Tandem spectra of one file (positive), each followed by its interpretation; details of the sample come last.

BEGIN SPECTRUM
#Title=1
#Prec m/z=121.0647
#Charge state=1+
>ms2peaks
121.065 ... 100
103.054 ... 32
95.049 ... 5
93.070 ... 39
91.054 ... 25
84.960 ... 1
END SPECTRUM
Composition C8H9O+; not identified further. Confidence 1.00. Elutes at 25 s.
Peak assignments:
  m/z 121.065 C8H9O+ precursor
  m/z 103.054 C8H7+ (H2O lost)
  m/z 95.049 C6H7O+ (C2H2 lost)
  m/z 93.070 C7H9+ (CO lost)
  m/z 91.054 C7H7+ (CH2O lost)

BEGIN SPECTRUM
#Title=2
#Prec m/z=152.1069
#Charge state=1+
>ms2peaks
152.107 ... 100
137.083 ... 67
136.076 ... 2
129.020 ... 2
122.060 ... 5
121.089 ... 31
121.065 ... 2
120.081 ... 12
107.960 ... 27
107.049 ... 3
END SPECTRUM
Ion C9H14NO+, likely [M+H]+ of C9H13NO; structure open. Confidence 0.96. Elutes at 26 s.
Peak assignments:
  m/z 152.107 C9H14NO+ precursor
  m/z 137.083 C8H11NO+•
  m/z 122.060 C7H8NO+ (C2H6 lost)
  m/z 121.089 C8H11N+•
  m/z 120.081 C8H10N+ (CH4O lost)
  m/z 107.049 C7H7O+ (C2H7N lost)

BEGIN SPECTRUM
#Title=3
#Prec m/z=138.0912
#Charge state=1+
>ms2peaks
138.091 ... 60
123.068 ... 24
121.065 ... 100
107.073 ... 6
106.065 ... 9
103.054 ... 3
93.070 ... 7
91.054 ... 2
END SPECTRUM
Composition C8H12NO+; not identified further. Confidence 1.00. Elutes at 30 s.
Peak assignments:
  m/z 138.091 C8H12NO+ precursor
  m/z 121.065 C8H9O+ (NH3 lost)
  m/z 106.065 C7H8N+ (CH4O lost)
  m/z 93.070 C7H9+ (CH3NO lost)

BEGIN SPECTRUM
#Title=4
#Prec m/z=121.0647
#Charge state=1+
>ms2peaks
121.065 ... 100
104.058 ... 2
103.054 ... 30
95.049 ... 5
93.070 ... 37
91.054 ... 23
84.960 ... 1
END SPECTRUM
Composition C8H9O+; not identified further. Confidence 1.00. Elutes at 31 s.
Peak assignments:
  m/z 121.065 C8H9O+ precursor
  m/z 103.054 C8H7+ (H2O lost)
  m/z 95.049 C6H7O+ (C2H2 lost)
  m/z 93.070 C7H9+ (CO lost)
  m/z 91.054 C7H7+ (CH2O lost)

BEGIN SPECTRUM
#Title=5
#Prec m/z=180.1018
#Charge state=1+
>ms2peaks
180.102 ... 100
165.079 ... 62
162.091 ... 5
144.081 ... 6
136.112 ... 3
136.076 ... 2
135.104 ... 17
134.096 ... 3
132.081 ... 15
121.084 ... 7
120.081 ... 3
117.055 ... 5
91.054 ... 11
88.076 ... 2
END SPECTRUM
Composition C10H14NO2+; not identified further. Confidence 0.99. Elutes at 36 s.
Peak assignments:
  m/z 180.102 C10H14NO2+ precursor
  m/z 165.079 C9H11NO2+•
  m/z 162.091 C10H12NO+ (H2O lost)
  m/z 144.081 C10H10N+ (2 H2O lost)
  m/z 136.112 C9H14N+ (CO2 lost)
  m/z 135.104 C9H13N+•
  m/z 134.096 C9H12N+ (CH2O2 lost)
  m/z 132.081 C9H10N+ (CH4O2 lost)
  m/z 120.081 C8H10N+ (C2H4O2 lost)
  m/z 91.054 C7H7+ (C3H7NO2 lost)

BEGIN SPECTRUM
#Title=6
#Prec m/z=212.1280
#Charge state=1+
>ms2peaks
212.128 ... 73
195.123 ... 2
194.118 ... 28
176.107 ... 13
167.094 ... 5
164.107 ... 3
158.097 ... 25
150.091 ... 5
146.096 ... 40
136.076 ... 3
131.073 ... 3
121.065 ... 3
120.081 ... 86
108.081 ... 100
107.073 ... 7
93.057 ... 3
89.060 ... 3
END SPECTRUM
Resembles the [M+H]+ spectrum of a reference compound (OCC(O)C(O)CNc1ccc(O)cc1, m/z 214.1074); the precursor differs by +CH2 -O. 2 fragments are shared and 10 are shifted. So [M+H]+ of C11H17NO3. The scaffold is a hypothesis. Elutes at 38 s.
Peak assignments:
  m/z 212.128 C11H18NO3+ precursor
  m/z 194.118 C11H16NO2+ (H2O lost)
  m/z 176.107 C11H14NO+ (2 H2O lost)
  m/z 158.097 C11H12N+ (3 H2O lost)
  m/z 150.091 C9H12NO+ (C2H6O2 lost)
  m/z 146.096 C10H12N+ (CH6O3 lost)
  m/z 136.076 C8H10NO+ (C3H8O2 lost)
  m/z 120.081 C8H10N+ (C3H8O3 lost)
  m/z 108.081 C7H10N+

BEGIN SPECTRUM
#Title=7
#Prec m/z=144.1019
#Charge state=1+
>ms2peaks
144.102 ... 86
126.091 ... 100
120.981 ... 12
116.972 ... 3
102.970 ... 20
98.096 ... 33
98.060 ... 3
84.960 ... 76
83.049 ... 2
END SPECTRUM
Composition C7H14NO2+; not identified further. Confidence 1.00. Elutes at 40 s.
Peak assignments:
  m/z 144.102 C7H14NO2+ precursor
  m/z 126.091 C7H12NO+ (H2O lost)
  m/z 98.096 C6H12N+ (CH2O2 lost)

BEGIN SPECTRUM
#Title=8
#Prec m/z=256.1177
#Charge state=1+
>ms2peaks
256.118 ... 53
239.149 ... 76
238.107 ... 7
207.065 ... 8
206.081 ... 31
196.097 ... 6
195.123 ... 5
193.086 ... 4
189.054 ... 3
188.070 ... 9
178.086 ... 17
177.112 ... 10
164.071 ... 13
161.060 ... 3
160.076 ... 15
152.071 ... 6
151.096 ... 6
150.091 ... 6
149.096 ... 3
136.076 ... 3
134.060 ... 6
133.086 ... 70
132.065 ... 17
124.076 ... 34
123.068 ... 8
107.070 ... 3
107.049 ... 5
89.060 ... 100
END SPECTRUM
Composition C12H18NO5+; not identified further. Confidence 0.94. Elutes at 42 s.
Peak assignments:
  m/z 256.118 C12H18NO5+ precursor
  m/z 238.107 C12H16NO4+ (H2O lost)
  m/z 207.065 C11H11O4+ (CH7NO lost)
  m/z 206.081 C11H12NO3+ (CH6O2 lost)
  m/z 196.097 C10H14NO3+ (C2H4O2 lost)
  m/z 193.086 C11H13O3+ (CH5NO2 lost)
  m/z 188.070 C11H10NO2+ (CH8O3 lost)
  m/z 178.086 C10H12NO2+ (C2H6O3 lost)
  m/z 164.071 C9H10NO2+ (C3H8O3 lost)
  m/z 160.076 C10H10NO+ (C2H8O4 lost)
  m/z 152.071 C8H10NO2+
  m/z 151.096 C6H15O4+
  m/z 150.091 C9H12NO+
  m/z 134.060 C8H8NO+
  m/z 133.086 C6H13O3+
  m/z 132.065 C5H10NO3+
  m/z 124.076 C7H10NO+
  m/z 107.049 C7H7O+
  m/z 89.060 C4H9O2+

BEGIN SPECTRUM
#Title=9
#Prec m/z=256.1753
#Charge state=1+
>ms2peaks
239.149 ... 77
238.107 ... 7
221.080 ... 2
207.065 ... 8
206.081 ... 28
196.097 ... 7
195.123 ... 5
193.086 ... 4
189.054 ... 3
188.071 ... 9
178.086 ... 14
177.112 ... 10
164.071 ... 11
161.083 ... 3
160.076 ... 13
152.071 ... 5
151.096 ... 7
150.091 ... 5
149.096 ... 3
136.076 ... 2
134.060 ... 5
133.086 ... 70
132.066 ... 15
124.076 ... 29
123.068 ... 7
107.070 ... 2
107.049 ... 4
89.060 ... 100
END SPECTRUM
Composition C10H26NO6+; not identified further. Confidence 1.00. Elutes at 42 s.
Peak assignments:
  m/z 239.149 C10H23O6+ (NH3 lost)
  m/z 195.123 C8H19O5+ (C2H7NO lost)
  m/z 177.112 C8H17O4+ (C2H9NO2 lost)
  m/z 151.096 C6H15O4+
  m/z 133.086 C6H13O3+
  m/z 107.049 C7H7O+
  m/z 89.060 C4H9O2+

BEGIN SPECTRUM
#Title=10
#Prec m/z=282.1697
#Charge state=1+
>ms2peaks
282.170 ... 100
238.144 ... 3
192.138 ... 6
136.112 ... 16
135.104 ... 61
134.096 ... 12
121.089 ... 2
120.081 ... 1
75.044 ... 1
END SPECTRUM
Tentative composition C15H24NO4+. Confidence 0.64. Elutes at 46 s.
Peak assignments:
  m/z 282.170 C15H24NO4+ precursor
  m/z 238.144 C13H20NO3+ (C2H4O lost)
  m/z 192.138 C12H18NO+ (C3H6O3 lost)
  m/z 136.112 C9H14N+
  m/z 135.104 C9H13N+•
  m/z 134.096 C9H12N+

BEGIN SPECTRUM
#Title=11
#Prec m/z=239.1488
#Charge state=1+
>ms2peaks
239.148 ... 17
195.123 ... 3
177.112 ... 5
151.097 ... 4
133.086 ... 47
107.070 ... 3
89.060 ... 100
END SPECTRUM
Composition C10H23O6+; not identified further. Class: Organooxygen compounds. May be an in-source fragment. Confidence 1.00. Elutes at 47 s.
Peak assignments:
  m/z 239.148 C10H23O6+ precursor
  m/z 177.112 C8H17O4+ (C2H6O2 lost)
  m/z 133.086 C6H13O3+
  m/z 89.060 C4H9O2+

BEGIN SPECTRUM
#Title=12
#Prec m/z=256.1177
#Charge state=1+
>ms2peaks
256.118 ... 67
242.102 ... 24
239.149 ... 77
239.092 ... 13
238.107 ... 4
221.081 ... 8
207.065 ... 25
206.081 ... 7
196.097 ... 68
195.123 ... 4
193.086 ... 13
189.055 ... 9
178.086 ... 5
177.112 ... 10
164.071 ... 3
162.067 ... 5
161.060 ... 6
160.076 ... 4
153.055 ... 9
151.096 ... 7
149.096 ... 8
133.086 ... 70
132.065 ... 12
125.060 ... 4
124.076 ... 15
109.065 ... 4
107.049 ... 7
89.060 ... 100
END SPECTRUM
Composition C12H18NO5+; not identified further. Confidence 0.94. Elutes at 47 s.
Peak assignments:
  m/z 256.118 C12H18NO5+ precursor
  m/z 242.102 C11H16NO5+ (CH2 lost)
  m/z 239.092 C12H15O5+ (NH3 lost)
  m/z 221.081 C12H13O4+ (H2O + NH3 lost)
  m/z 207.065 C11H11O4+ (CH7NO lost)
  m/z 206.081 C11H12NO3+ (CH6O2 lost)
  m/z 196.097 C10H14NO3+ (C2H4O2 lost)
  m/z 193.086 C11H13O3+ (CH5NO2 lost)
  m/z 189.055 C11H9O3+ (CH9NO2 lost)
  m/z 178.086 C10H12NO2+ (C2H6O3 lost)
  m/z 161.060 C10H9O2+ (C2H9NO3 lost)
  m/z 153.055 C8H9O3+
  m/z 151.096 C6H15O4+
  m/z 149.096 C10H13O+
  m/z 133.086 C6H13O3+
  m/z 132.065 C5H10NO3+
  m/z 124.076 C7H10NO+
  m/z 107.049 C7H7O+
  m/z 89.060 C4H9O2+

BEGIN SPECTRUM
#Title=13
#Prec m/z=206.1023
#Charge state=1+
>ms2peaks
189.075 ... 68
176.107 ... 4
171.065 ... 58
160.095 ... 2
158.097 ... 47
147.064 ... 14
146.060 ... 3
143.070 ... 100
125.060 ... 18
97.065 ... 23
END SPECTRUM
Ion C8H16NO5+, likely [M+NH4]+ of C8H12O5; structure open. Confidence 0.94. Elutes at 49 s.
Peak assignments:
  m/z 189.075 C8H13O5+ (NH3 lost)
  m/z 171.065 C8H11O4+ (H2O + NH3 lost)
  m/z 143.070 C7H11O3+ (CH5NO2 lost)
  m/z 125.060 C7H9O2+ (CH7NO3 lost)
  m/z 97.065 C6H9O+

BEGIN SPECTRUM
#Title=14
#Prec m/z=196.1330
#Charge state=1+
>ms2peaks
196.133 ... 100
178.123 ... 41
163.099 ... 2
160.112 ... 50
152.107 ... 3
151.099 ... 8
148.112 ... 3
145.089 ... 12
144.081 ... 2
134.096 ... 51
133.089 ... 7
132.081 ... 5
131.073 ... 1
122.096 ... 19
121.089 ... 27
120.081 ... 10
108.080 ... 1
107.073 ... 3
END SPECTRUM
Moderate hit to 2,2'-[(4-Methylphenyl)imino]diethanol, c1cc(C)ccc1N(CCO)CCO; C11H17NO2 as [M+H]+. The formula is firmer than the structure. Elutes at 50 s.
Peak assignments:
  m/z 196.133 C11H18NO2+ precursor
  m/z 178.123 C11H16NO+ (H2O lost)
  m/z 160.112 C11H14N+ (2 H2O lost)
  m/z 152.107 C9H14NO+ (C2H4O lost)
  m/z 151.099 C9H13NO+•
  m/z 145.089 C10H11N+•
  m/z 144.081 C10H10N+ (CH8O2 lost)
  m/z 134.096 C9H12N+ (C2H6O2 lost)
  m/z 132.081 C9H10N+ (C2H8O2 lost)
  m/z 120.081 C8H10N+ (C3H8O2 lost)
  m/z 108.080 C7H10N+ (C4H8O2 lost)

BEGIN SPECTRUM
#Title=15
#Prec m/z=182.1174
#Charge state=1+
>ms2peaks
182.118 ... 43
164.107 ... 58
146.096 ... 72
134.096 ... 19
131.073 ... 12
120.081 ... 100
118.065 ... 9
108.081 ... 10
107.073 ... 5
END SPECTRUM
Ion C10H16NO2+, likely [M+H]+ of C10H15NO2; structure open. Confidence 0.99. Elutes at 50 s.
Peak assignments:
  m/z 182.118 C10H16NO2+ precursor
  m/z 164.107 C10H14NO+ (H2O lost)
  m/z 146.096 C10H12N+ (2 H2O lost)
  m/z 134.096 C9H12N+ (CH4O2 lost)
  m/z 131.073 C9H9N+•
  m/z 120.081 C8H10N+ (C2H6O2 lost)
  m/z 118.065 C8H8N+ (C2H8O2 lost)
  m/z 108.081 C7H10N+ (C3H6O2 lost)

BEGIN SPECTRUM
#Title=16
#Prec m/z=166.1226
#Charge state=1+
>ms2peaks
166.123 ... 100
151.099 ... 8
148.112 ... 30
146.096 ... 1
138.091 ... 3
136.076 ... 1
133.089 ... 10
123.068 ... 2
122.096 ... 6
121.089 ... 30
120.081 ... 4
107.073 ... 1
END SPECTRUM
Composition C10H16NO+; not identified further. Confidence 1.00. Elutes at 51 s.
Peak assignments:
  m/z 166.123 C10H16NO+ precursor
  m/z 151.099 C9H13NO+•
  m/z 148.112 C10H14N+ (H2O lost)
  m/z 138.091 C8H12NO+ (C2H4 lost)
  m/z 122.096 C8H12N+ (C2H4O lost)
  m/z 121.089 C8H11N+•
  m/z 120.081 C8H10N+ (C2H6O lost)

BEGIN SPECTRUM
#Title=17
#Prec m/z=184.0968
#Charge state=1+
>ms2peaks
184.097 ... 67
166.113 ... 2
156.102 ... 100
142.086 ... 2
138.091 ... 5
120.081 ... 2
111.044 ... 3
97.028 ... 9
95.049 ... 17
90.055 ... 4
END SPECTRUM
Composition C9H14NO3+; not identified further. Confidence 0.99. Elutes at 52 s.
Peak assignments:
  m/z 184.097 C9H14NO3+ precursor
  m/z 156.102 C8H14NO2+ (CO lost)
  m/z 138.091 C8H12NO+ (CH2O2 lost)
  m/z 97.028 C5H5O2+ (C4H9NO lost)
  m/z 95.049 C6H7O+ (C3H7NO2 lost)

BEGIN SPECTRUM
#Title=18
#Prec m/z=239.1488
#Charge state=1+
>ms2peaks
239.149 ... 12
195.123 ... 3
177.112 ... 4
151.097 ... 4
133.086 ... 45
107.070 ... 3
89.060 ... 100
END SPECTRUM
Composition C10H23O6+; not identified further. Class: Organooxygen compounds. May be an in-source fragment. Confidence 1.00. Elutes at 53 s.
Peak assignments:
  m/z 239.149 C10H23O6+ precursor
  m/z 177.112 C8H17O4+ (C2H6O2 lost)
  m/z 133.086 C6H13O3+
  m/z 89.060 C4H9O2+

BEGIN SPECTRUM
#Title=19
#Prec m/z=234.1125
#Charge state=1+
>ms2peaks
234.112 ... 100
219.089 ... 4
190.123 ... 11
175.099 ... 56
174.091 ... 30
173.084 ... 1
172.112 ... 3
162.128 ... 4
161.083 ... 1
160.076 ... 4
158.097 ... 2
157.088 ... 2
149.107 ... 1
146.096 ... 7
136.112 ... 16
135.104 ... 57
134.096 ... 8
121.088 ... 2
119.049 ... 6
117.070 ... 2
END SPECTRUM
Composition C13H16NO3+; not identified further. Confidence 0.99. Elutes at 53 s.
Peak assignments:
  m/z 234.112 C13H16NO3+ precursor
  m/z 190.123 C12H16NO+ (CO2 lost)
  m/z 175.099 C11H13NO+•
  m/z 174.091 C11H12NO+ (C2H4O2 lost)
  m/z 172.112 C12H14N+ (CH2O3 lost)
  m/z 162.128 C11H16N+ (C2O3 lost)
  m/z 160.076 C10H10NO+ (C3H6O2 lost)
  m/z 146.096 C10H12N+ (C3H4O3 lost)
  m/z 136.112 C9H14N+ (C4H2O3 lost)
  m/z 135.104 C9H13N+•
  m/z 134.096 C9H12N+
  m/z 119.049 C8H7O+

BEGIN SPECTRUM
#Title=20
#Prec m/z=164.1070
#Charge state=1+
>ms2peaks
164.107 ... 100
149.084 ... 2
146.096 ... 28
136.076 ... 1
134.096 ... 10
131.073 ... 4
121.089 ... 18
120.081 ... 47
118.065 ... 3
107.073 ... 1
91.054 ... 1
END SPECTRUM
Composition C10H14NO+; not identified further. Confidence 1.00. Elutes at 53 s.
Peak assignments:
  m/z 164.107 C10H14NO+ precursor
  m/z 146.096 C10H12N+ (H2O lost)
  m/z 134.096 C9H12N+ (CH2O lost)
  m/z 121.089 C8H11N+•
  m/z 120.081 C8H10N+ (C2H4O lost)
  m/z 118.065 C8H8N+ (C2H6O lost)

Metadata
Species: Homo sapiens
Acquired on: Q Exactive
Sample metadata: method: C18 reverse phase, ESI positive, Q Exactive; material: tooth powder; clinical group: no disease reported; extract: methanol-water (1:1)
Study: phase2 1000 teeth
